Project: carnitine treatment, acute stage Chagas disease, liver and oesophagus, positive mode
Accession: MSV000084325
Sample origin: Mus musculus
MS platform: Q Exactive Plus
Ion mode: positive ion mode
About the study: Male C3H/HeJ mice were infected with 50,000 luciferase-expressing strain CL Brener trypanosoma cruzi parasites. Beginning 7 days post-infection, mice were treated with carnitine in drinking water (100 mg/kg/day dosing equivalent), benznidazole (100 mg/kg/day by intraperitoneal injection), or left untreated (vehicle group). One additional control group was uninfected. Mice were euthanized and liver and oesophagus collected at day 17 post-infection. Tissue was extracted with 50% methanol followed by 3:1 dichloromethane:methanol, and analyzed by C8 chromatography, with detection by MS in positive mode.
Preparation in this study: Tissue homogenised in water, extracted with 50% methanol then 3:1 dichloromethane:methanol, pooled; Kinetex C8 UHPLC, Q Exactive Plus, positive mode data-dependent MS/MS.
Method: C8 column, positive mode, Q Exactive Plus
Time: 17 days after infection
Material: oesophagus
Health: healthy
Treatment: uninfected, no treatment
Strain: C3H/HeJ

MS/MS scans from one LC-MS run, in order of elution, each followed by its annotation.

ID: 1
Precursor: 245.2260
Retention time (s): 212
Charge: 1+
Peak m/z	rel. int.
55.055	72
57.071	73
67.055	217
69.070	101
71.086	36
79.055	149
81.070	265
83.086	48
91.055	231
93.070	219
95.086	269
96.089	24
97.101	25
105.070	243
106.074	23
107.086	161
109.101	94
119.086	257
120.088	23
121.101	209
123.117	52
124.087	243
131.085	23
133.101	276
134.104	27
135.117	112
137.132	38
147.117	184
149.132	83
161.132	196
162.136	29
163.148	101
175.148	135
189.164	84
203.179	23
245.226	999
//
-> The ion is C18H29+.
Peak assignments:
  245.226 C18H29+ precursor
  189.164 C14H21+ (loss of C4H8)
  175.148 C13H19+ (loss of C5H10)
  163.148 C12H19+ (loss of C6H10)
  161.132 C12H17+ (loss of C6H12)
  149.132 C11H17+ (loss of C7H12)
  147.117 C11H15+ (loss of C7H14)
  137.132 C10H17+ (loss of C8H12)
  135.117 C10H15+ (loss of C8H14)
  133.101 C10H13+ (loss of C8H16)
  131.085 C10H11+ (loss of C8H18)
  123.117 C9H15+ (loss of C9H14)
  121.101 C9H13+ (loss of C9H16)
  119.086 C9H11+ (loss of C9H18)
  109.101 C8H13+ (loss of C10H16)
  107.086 C8H11+ (loss of C10H18)
  105.070 C8H9+ (loss of C10H20)
  97.101 C7H13+ (loss of C11H16)
  95.086 C7H11+ (loss of C11H18)
  93.070 C7H9+ (loss of C11H20)
  91.055 C7H7+ (loss of C11H22)
  83.086 C6H11+ (loss of C12H18)
  81.070 C6H9+ (loss of C12H20)
  79.055 C6H7+ (loss of C12H22)
  71.086 C5H11+ (loss of C13H18)
  69.070 C5H9+ (loss of C13H20)
  67.055 C5H7+ (loss of C13H22)
  57.071 C4H9+ (loss of C14H20)
  55.055 C4H7+ (loss of C14H22)

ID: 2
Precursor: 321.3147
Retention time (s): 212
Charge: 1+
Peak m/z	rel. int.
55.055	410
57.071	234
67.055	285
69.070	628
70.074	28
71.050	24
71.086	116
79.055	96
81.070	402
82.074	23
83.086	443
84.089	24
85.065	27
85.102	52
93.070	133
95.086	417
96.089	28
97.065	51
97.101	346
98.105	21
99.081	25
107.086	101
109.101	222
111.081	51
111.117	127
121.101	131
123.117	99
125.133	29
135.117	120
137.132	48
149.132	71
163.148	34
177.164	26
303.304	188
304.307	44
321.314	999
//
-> The ion is C22H41O+. Class: Fatty Acyls.
Peak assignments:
  321.314 C22H41O+ precursor
  303.304 C22H39+ (loss of H2O)
  177.164 C13H21+ (loss of C9H20O)
  163.148 C12H19+ (loss of C10H22O)
  149.132 C11H17+ (loss of C11H24O)
  137.132 C10H17+ (loss of C12H24O)
  135.117 C10H15+ (loss of C12H26O)
  125.133 C9H17+ (loss of C13H24O)
  123.117 C9H15+ (loss of C13H26O)
  121.101 C9H13+
  111.117 C8H15+
  111.081 C7H11O+
  109.101 C8H13+
  107.086 C8H11+
  97.101 C7H13+
  97.065 C6H9O+
  95.086 C7H11+
  93.070 C7H9+
  85.102 C6H13+
  85.065 C5H9O+
  83.086 C6H11+
  81.070 C6H9+
  79.055 C6H7+
  71.086 C5H11+
  69.070 C5H9+
  67.055 C5H7+
  57.071 C4H9+
  55.055 C4H7+

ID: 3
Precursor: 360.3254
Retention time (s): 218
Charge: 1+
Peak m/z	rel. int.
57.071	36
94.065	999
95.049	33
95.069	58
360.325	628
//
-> Ion C24H42NO+, likely [M+H]+ of C24H41NO; structure open.
Candidates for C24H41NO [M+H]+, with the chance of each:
  N-phenyloctadecanamide, CCCCCCCCCCCCCCCCCC(=O)Nc1ccccc1: 33%
  none of these: 67%
Peak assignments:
  360.325 C24H42NO+ precursor
  94.065 C6H8N+

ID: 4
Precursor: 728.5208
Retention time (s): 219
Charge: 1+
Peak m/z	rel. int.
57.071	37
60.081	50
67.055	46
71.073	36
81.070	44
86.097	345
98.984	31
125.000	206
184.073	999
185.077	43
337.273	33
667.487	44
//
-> Ion C40H75NO8P+, likely [M+H]+ of C40H74NO8P; structure open. Class: Glycerophospholipids.
Peak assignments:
  184.073 C5H15NO4P+
  125.000 C2H6O4P+
  86.097 C5H12N+
  81.070 C6H9+
  67.055 C5H7+
  60.081 C3H10N+

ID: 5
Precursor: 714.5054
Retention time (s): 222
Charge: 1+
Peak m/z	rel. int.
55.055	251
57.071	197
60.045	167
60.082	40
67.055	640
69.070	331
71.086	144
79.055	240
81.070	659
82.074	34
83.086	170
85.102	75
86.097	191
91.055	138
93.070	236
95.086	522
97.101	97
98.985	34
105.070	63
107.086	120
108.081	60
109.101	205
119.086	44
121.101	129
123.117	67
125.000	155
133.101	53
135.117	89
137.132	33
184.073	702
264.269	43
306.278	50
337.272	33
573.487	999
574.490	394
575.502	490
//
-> The ion is C39H73NO8P+.
Peak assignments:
  573.487 C37H65O4+ (loss of C2H8NO4P)
  264.269 C18H34N+
  184.073 C5H15NO4P+
  135.117 C10H15+
  133.101 C10H13+
  125.000 C2H6O4P+
  123.117 C9H15+
  121.101 C9H13+
  119.086 C9H11+
  109.101 C8H13+
  108.081 C7H10N+
  107.086 C8H11+
  105.070 C8H9+
  97.101 C7H13+
  95.086 C7H11+
  93.070 C7H9+
  91.055 C7H7+
  86.097 C5H12N+
  85.102 C6H13+
  83.086 C6H11+
  81.070 C6H9+
  79.055 C6H7+
  71.086 C5H11+
  69.070 C5H9+
  67.055 C5H7+
  60.082 C3H10N+
  60.045 C2H6NO+
  57.071 C4H9+
  55.055 C4H7+

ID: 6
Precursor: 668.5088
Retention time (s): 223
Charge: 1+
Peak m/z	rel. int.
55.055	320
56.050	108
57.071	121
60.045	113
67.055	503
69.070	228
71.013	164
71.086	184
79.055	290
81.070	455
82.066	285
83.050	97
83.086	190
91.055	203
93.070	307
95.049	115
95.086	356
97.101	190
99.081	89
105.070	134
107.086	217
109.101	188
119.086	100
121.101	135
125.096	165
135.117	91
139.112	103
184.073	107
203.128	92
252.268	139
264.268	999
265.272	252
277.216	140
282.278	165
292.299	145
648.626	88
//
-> HexCer 18:1;O2/14:2, C38H69NO8, [M+H]+; hexosylceramide by its class-specific fragments. Double-bond positions are not determined.
Peak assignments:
  292.299 C20H38N+
  282.278 C18H36NO+
  277.216 C18H29O2+
  264.268 C18H34N+
  203.128 C10H19O4+
  139.112 C9H15O+
  135.117 C10H15+
  125.096 C8H13O+
  121.101 C9H13+
  119.086 C9H11+
  109.101 C8H13+
  107.086 C8H11+
  105.070 C8H9+
  99.081 C6H11O+
  97.101 C7H13+
  95.086 C7H11+
  95.049 C6H7O+
  93.070 C7H9+
  91.055 C7H7+
  83.086 C6H11+
  83.050 C5H7O+
  82.066 C5H8N+
  81.070 C6H9+
  79.055 C6H7+
  71.086 C5H11+
  71.013 C3H3O2+
  69.070 C5H9+
  67.055 C5H7+
  60.045 C2H6NO+
  57.071 C4H9+
  56.050 C3H6N+
  55.055 C4H7+

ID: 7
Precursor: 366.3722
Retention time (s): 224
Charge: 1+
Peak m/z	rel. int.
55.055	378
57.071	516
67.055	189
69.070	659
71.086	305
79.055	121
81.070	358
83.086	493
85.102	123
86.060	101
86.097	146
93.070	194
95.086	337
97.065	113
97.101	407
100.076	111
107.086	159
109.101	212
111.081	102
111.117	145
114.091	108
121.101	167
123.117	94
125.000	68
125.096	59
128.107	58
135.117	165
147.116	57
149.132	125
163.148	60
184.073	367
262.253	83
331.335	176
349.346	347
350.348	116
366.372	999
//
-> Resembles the [M+H]+ spectrum of FA 18:1 amide (m/z 282.2791); the precursor differs by +C6H12. Likely C24H47NO, observed as [M+H]+. Reads as C6H12 more (longer chain). Treat the relationship as a lead only.
Peak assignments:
  366.372 C24H48NO+ precursor
  349.346 C24H45O+ (loss of NH3)
  163.148 C12H19+
  149.132 C11H17+
  135.117 C10H15+
  128.107 C7H14NO+
  125.096 C8H13O+
  123.117 C9H15+
  121.101 C9H13+
  114.091 C6H12NO+
  111.117 C8H15+
  111.081 C7H11O+
  109.101 C8H13+
  107.086 C8H11+
  100.076 C5H10NO+
  97.101 C7H13+
  97.065 C6H9O+
  95.086 C7H11+
  93.070 C7H9+
  86.097 C5H12N+
  86.060 C4H8NO+
  85.102 C6H13+
  83.086 C6H11+
  81.070 C6H9+
  79.055 C6H7+
  71.086 C5H11+
  69.070 C5H9+
  67.055 C5H7+
  57.071 C4H9+
  55.055 C4H7+

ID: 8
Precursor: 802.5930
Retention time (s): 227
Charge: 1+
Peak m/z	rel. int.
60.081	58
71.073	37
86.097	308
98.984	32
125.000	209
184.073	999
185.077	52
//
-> Lipid PC 36:2;O (C44H84NO9P, [M+H]+); chains and positions are not fixed.
Peak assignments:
  184.073 C5H15NO4P+
  125.000 C2H6O4P+
  86.097 C5H12N+
  60.081 C3H10N+

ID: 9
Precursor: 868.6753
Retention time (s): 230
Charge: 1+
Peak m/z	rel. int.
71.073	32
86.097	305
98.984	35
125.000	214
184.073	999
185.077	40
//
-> Lipid: PC 42:3 (C50H94NO8P, [M+H]+).
Peak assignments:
  184.073 C5H15NO4P+
  125.000 C2H6O4P+
  86.097 C5H12N+

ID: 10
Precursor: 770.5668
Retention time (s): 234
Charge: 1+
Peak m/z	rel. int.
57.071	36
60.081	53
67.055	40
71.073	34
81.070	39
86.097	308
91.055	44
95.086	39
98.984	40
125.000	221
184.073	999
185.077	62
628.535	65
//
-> The ion is C43H81NO8P+. Class: Glycerophospholipids.
Peak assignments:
  184.073 C5H15NO4P+
  125.000 C2H6O4P+
  98.984 H4O4P+
  91.055 C7H7+
  86.097 C5H12N+
  60.081 C3H10N+

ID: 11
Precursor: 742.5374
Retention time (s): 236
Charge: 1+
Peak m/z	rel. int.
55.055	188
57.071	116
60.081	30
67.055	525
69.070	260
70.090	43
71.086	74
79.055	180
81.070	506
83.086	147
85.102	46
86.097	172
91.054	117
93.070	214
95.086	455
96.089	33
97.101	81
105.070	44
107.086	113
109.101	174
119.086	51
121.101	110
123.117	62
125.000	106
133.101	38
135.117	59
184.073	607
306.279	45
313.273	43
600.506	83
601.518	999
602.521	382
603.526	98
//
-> The ion is C39H78NNaO8P+. Class: Glycerophospholipids. Another ion of the same compound would help confirm this.
Peak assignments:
  601.518 C37H70NaO4+ (loss of C2H8NO4P)
  313.273 C19H37O3+
  306.279 C20H36NO+
  135.117 C10H15+
  123.117 C9H15+
  121.101 C9H13+
  119.086 C9H11+
  109.101 C8H13+
  107.086 C8H11+
  105.070 C8H9+
  97.101 C7H13+
  95.086 C7H11+
  93.070 C7H9+
  91.054 C7H7+
  86.097 C5H12N+
  85.102 C6H13+
  83.086 C6H11+
  81.070 C6H9+
  79.055 C6H7+
  71.086 C5H11+
  69.070 C5H9+
  67.055 C5H7+
  57.071 C4H9+
  55.055 C4H7+

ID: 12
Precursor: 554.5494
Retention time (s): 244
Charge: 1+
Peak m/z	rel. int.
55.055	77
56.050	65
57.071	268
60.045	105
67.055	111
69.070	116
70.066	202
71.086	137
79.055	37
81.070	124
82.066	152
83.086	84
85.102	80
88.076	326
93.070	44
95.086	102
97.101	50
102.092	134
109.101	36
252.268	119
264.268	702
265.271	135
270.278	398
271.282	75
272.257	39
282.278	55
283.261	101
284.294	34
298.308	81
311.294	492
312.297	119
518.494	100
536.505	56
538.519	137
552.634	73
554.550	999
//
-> The ion is C35H72NO3+.
Peak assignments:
  554.550 C35H72NO3+ precursor
  538.519 C34H68NO3+ (loss of CH4)
  311.294 C20H39O2+
  284.294 C18H38NO+
  270.278 C17H36NO+
  264.268 C18H34N+
  252.268 C17H34N+
  109.101 C8H13+
  97.101 C7H13+
  95.086 C7H11+
  93.070 C7H9+
  85.102 C6H13+
  83.086 C6H11+
  81.070 C6H9+
  79.055 C6H7+
  71.086 C5H11+
  69.070 C5H9+
  67.055 C5H7+
  57.071 C4H9+
  55.055 C4H7+

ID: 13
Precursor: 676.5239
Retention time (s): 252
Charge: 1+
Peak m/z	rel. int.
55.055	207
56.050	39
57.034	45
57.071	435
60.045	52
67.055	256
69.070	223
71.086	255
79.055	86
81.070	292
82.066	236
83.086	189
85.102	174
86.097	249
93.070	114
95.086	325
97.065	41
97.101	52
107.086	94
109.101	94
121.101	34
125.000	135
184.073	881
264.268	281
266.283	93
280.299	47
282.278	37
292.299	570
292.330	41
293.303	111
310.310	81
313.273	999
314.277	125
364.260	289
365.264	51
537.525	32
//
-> Level 3: PC O-29:1 | C37H74NO7P | [M+H]+. Only the total of carbons and double bonds is known.
Peak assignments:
  364.260 C18H39NO4P+
  313.273 C19H37O3+
  292.299 C20H38N+
  184.073 C5H15NO4P+
  125.000 C2H6O4P+
  109.101 C8H13+
  107.086 C8H11+
  97.101 C7H13+
  97.065 C6H9O+
  95.086 C7H11+
  93.070 C7H9+
  86.097 C5H12N+
  85.102 C6H13+
  83.086 C6H11+
  82.066 C5H8N+
  81.070 C6H9+
  79.055 C6H7+
  71.086 C5H11+
  69.070 C5H9+
  67.055 C5H7+
  60.045 C2H6NO+
  57.071 C4H9+
  57.034 C3H5O+
  55.055 C4H7+

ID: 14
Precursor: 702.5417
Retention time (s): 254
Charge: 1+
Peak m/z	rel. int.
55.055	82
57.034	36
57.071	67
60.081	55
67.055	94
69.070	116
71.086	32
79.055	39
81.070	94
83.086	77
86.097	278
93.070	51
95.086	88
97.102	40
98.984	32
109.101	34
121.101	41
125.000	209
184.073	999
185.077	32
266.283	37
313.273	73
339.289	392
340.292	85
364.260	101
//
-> The ion is C39H77NO7P+. Class: Glycerophospholipids.
Peak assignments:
  364.260 C18H39NO4P+
  339.289 C21H39O3+
  313.273 C19H37O3+
  184.073 C5H15NO4P+
  125.000 C2H6O4P+
  121.101 C9H13+
  95.086 C7H11+
  93.070 C7H9+
  86.097 C5H12N+
  83.086 C6H11+
  81.070 C6H9+
  69.070 C5H9+
  67.055 C5H7+
  60.081 C3H10N+
  57.071 C4H9+
  55.055 C4H7+

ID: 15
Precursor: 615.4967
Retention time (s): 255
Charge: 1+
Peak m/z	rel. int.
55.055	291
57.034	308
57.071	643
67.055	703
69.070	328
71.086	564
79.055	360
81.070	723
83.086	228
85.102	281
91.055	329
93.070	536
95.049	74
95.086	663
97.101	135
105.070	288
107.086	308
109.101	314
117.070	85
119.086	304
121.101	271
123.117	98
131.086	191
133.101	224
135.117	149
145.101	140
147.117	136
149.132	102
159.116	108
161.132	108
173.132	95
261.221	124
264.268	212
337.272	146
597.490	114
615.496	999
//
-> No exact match. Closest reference: DG 36:6 ([M+H]+ 613.4827), shifted by +2.0157 (+H2). So [M+H]+ of C39H66O5. Suggests two more hydrogens (a reduced form). The scaffold is a hypothesis.
Peak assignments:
  615.496 C39H67O5+ precursor
  261.221 C18H29O+
  173.132 C13H17+
  161.132 C12H17+
  159.116 C12H15+
  149.132 C11H17+
  147.117 C11H15+
  145.101 C11H13+
  135.117 C10H15+
  133.101 C10H13+
  131.086 C10H11+
  123.117 C9H15+
  121.101 C9H13+
  119.086 C9H11+
  117.070 C9H9+
  109.101 C8H13+
  107.086 C8H11+
  105.070 C8H9+
  97.101 C7H13+
  95.086 C7H11+
  93.070 C7H9+
  91.055 C7H7+
  85.102 C6H13+
  83.086 C6H11+
  81.070 C6H9+
  79.055 C6H7+
  71.086 C5H11+
  69.070 C5H9+
  67.055 C5H7+
  57.071 C4H9+
  57.034 C3H5O+
  55.055 C4H7+

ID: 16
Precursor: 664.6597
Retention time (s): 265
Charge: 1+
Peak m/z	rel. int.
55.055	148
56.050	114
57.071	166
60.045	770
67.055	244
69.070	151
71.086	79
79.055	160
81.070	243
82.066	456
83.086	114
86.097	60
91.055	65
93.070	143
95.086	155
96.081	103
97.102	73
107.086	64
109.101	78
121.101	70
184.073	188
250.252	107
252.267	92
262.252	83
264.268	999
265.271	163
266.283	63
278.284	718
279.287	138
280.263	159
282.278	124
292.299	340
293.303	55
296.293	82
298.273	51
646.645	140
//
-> ceramide; Cer 43:1;O2; C43H85NO3; [M+H]+. Only the total of carbons and double bonds is known.
Peak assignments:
  292.299 C20H38N+
  280.263 C18H34NO+
  278.284 C19H36N+
  264.268 C18H34N+
  262.252 C18H32N+
  121.101 C9H13+
  109.101 C8H13+
  107.086 C8H11+
  97.102 C7H13+
  96.081 C6H10N+
  95.086 C7H11+
  93.070 C7H9+
  91.055 C7H7+
  83.086 C6H11+
  82.066 C5H8N+
  81.070 C6H9+
  79.055 C6H7+
  71.086 C5H11+
  69.070 C5H9+
  67.055 C5H7+
  60.045 C2H6NO+
  57.071 C4H9+
  56.050 C3H6N+
  55.055 C4H7+

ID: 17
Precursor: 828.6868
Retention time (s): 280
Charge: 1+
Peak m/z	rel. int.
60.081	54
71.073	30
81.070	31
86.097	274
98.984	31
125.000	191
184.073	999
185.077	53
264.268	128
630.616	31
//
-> [M+H]+ of PC O-40:2, C48H94NO7P (rule-based lipid annotation). Sum composition; the individual chains are not resolved.
Peak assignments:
  264.268 C18H34N+
  184.073 C5H15NO4P+
  125.000 C2H6O4P+
  86.097 C5H12N+
  60.081 C3H10N+

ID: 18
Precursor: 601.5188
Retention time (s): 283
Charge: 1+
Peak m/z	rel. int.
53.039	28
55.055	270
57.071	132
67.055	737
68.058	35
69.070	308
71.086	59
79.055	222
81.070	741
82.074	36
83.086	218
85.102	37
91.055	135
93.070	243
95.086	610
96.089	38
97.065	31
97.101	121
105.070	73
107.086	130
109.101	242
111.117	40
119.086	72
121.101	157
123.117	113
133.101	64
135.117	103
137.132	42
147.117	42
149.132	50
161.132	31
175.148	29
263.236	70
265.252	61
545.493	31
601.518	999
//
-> The ion is C39H69O4+. Class: Glycerolipids.
Peak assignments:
  601.518 C39H69O4+ precursor
  545.493 C36H65O3+ (loss of C3H4O)
  265.252 C18H33O+
  161.132 C12H17+
  149.132 C11H17+
  147.117 C11H15+
  137.132 C10H17+
  135.117 C10H15+
  133.101 C10H13+
  123.117 C9H15+
  121.101 C9H13+
  119.086 C9H11+
  111.117 C8H15+
  109.101 C8H13+
  107.086 C8H11+
  105.070 C8H9+
  97.101 C7H13+
  97.065 C6H9O+
  95.086 C7H11+
  93.070 C7H9+
  91.055 C7H7+
  85.102 C6H13+
  83.086 C6H11+
  81.070 C6H9+
  79.055 C6H7+
  71.086 C5H11+
  69.070 C5H9+
  67.055 C5H7+
  57.071 C4H9+
  55.055 C4H7+
